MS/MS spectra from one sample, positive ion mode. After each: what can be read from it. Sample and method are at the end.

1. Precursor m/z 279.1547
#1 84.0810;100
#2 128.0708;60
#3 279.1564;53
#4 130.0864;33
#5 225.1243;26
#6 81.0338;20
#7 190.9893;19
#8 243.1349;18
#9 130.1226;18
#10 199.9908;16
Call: C11H23N2O6+; most likely C11H22N2O6 as [M+H]+. No structure assigned. RT = 14 s.
Structure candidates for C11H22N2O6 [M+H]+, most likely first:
- NC(CCCCNCC(=O)C(O)C(O)CO)C(=O)O (0.48)
- NC(CCCCNCC1(O)OCC(O)C1O)C(=O)O (0.08)
- something else (0.44)
Annotated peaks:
- 81.0338 C5H5O+
- 84.0810 C5H10N+
- 128.0708 C6H10NO2+
- 130.0864 C6H12NO2+
- 130.1226 C7H16NO+
- 225.1243 C11H17N2O3+ (3 H2O lost)
- 243.1349 C11H19N2O4+ (2 H2O lost)
- 279.1564 precursor

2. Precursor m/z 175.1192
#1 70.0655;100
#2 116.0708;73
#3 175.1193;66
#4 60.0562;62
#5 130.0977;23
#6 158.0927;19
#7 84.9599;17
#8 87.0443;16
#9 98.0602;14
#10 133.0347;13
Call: The ion is C6H15N4O2+. Possibly formed in the source. RT = 18 s.
Annotated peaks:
- 70.0655 C4H8N+
- 87.0443 C4H7O2+ (C2H8N4 lost)
- 98.0602 C5H8NO+ (CH7N3O lost)
- 116.0708 C5H10NO2+ (CH5N3 lost)
- 130.0977 C5H12N3O+ (CH3NO lost)
- 158.0927 C6H12N3O2+ (NH3 lost)
- 175.1193 precursor

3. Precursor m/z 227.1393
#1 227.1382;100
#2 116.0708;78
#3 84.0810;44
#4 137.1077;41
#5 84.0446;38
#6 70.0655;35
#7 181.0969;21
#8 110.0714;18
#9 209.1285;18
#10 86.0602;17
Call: C11H19N2O3+; most likely C11H18N2O3 as [M+H]+. No structure assigned. Class: Carboxylic acids and derivatives. RT = 20 s.
Annotated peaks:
- 70.0655 C4H8N+
- 84.0446 C4H6NO+
- 84.0810 C5H10N+
- 86.0602 C4H8NO+
- 116.0708 C5H10NO2+
- 137.1077 C8H13N2+ (C3H6O3 lost)
- 181.0969 C9H13N2O2+ (C2H6O lost)
- 209.1285 C11H17N2O2+ (H2O lost)
- 227.1382 precursor

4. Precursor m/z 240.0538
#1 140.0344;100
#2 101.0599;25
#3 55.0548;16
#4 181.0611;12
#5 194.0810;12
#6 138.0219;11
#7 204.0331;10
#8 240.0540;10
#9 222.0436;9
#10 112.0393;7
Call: The ion is C7H14NO6S+. RT = 21 s.
Structure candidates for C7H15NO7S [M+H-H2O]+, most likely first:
- O=CC(O)C(O)C(O)CNCCS(=O)(=O)O (in silico) (0.13)
- O=S(=O)(O)CCNCC1OC(O)C(O)C1O (in silico) (0.06)
- something else (0.81)
Annotated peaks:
- 55.0548 C4H7+
- 101.0599 C5H9O2+
- 112.0393 C5H6NO2+
- 138.0219 C3H8NO3S+
- 140.0344 C6H6NO3+
- 204.0331 C7H10NO4S+ (2 H2O lost)
- 222.0436 C7H12NO5S+ (H2O lost)
- 240.0540 precursor

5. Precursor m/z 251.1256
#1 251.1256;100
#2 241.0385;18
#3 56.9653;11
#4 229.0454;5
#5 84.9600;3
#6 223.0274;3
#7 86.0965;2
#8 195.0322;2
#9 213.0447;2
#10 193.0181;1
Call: Unassigned. RT = 158 s

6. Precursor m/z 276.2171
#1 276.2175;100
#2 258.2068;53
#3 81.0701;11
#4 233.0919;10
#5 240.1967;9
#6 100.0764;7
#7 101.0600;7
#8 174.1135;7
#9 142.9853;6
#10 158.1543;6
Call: C14H30NO4+; most likely C14H29NO4 as [M+H]+. No structure assigned. RT = 162 s.
Annotated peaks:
- 81.0701 C6H9+
- 100.0764 C5H10NO+
- 101.0600 C5H9O2+
- 158.1543 C9H20NO+
- 174.1135 C8H16NO3+
- 240.1967 C14H26NO2+ (2 H2O lost)
- 258.2068 C14H28NO3+ (H2O lost)
- 276.2175 precursor

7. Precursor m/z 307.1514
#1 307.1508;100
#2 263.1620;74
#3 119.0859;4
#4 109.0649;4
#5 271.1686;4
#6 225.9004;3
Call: The ion is C15H24NaO5+. RT = 178 s.
Annotated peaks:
- 109.0649 C7H9O+
- 119.0859 C9H11+
- 263.1620 C14H24NaO3+ (CO2 lost)
- 307.1508 precursor

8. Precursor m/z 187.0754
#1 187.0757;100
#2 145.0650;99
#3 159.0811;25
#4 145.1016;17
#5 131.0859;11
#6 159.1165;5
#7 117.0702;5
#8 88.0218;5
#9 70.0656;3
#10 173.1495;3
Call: The ion is C12H11O2+. RT = 196 s.
Annotated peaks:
- 117.0702 C9H9+ (C3H2O2 lost)
- 131.0859 C10H11+ (C2O2 lost)
- 145.0650 C10H9O+ (C2H2O lost)
- 159.0811 C11H11O+ (CO lost)
- 187.0757 precursor

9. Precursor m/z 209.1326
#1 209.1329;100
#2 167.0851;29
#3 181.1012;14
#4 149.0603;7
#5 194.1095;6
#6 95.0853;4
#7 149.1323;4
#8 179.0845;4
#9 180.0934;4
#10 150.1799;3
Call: The ion is C16H17+. RT = 247 s.
Annotated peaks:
- 95.0853 C7H11+
- 167.0851 C13H11+ (C3H6 lost)
- 180.0934 C14H12+•
- 181.1012 C14H13+ (C2H4 lost)
- 194.1095 C15H14+•
- 209.1329 precursor

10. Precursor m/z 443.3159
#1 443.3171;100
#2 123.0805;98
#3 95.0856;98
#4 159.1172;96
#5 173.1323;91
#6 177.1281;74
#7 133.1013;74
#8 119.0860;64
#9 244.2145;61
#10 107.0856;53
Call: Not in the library, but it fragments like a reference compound (CC1(C(=O)O)CCC2(C)CCC3(C)C(=C2C1)CC(=O)C1C2(C)CCC(=O)C(C)(C)C2CCC13C) offset by -26.0157 = -C2H2. So [M+H]+ of C28H42O4. The link is tentative. RT = 251 s.
Annotated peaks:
- 95.0856 C7H11+
- 107.0856 C8H11+
- 119.0860 C9H11+
- 123.0805 C8H11O+
- 133.1013 C10H13+
- 159.1172 C12H15+
- 173.1323 C13H17+
- 177.1281 C12H17O+
- 443.3171 precursor

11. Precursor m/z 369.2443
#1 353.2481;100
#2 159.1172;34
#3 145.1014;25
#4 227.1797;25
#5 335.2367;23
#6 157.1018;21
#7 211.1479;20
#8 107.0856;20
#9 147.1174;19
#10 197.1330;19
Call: Level 3: related to the [M+H-H2O]+ ion of a known compound, CC(C=CC(=O)O)C1CCC2C3C(=O)CC4CC(O)CCC4(C)C3CCC12C, with -H2 (-2.0157 Da). Ion formula C24H33O3+. Treat the relationship as a lead only. RT = 264 s.
Annotated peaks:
- 107.0856 C8H11+
- 145.1014 C11H13+
- 147.1174 C11H15+
- 157.1018 C12H13+
- 159.1172 C12H15+
- 197.1330 C15H17+
- 211.1479 C16H19+
- 227.1797 C17H23+

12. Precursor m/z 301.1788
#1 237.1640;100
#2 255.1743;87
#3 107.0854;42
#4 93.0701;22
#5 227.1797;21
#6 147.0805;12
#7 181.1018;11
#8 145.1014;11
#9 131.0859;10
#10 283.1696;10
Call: Level 3: related to the [M+H-H2O]+ ion of 7-hydroxy-1,4a-dimethyl-9-oxo-7-propan-2-yl-2,3,4,4b,5,6,10,10a-octahydrophenanthrene-1-carboxylic acid, CC(C)C1(O)C=C2C(=O)CC3C(C)(C(=O)O)CCCC3(C)C2CC1, with -CH4 (-16.0313 Da). Ion formula C19H25O3+. The formula is firmer than the structure. RT = 264 s.
Annotated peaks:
- 93.0701 C7H9+
- 107.0854 C8H11+
- 131.0859 C10H11+
- 145.1014 C11H13+
- 147.0805 C10H11O+
- 181.1018 C14H13+
- 227.1797 C17H23+ (C2H2O3 lost)
- 237.1640 C18H21+ (CH2O2 + H2O lost)
- 255.1743 C18H23O+ (CH2O2 lost)
- 283.1696 C19H23O2+ (H2O lost)

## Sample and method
Organism: Mus musculus
Mass spectrometer: Q Exactive
Preparation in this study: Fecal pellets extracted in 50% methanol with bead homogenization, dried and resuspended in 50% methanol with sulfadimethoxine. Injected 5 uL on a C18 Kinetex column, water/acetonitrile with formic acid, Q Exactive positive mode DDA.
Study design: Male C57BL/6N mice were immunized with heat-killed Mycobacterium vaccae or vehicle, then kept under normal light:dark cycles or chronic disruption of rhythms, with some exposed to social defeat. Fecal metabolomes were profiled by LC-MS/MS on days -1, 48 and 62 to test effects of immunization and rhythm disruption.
Time: day 62
Social defeat: SHC
Latitude and longitude as deposited: 40.10 N, 107.25 W
Material: feces
Method: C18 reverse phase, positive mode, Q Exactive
Setting: normal light:dark cycle
Treatment: vehicle (borate-buffered saline)
Strain: C57BL/6N
Dataset: ONR Primary - Stool
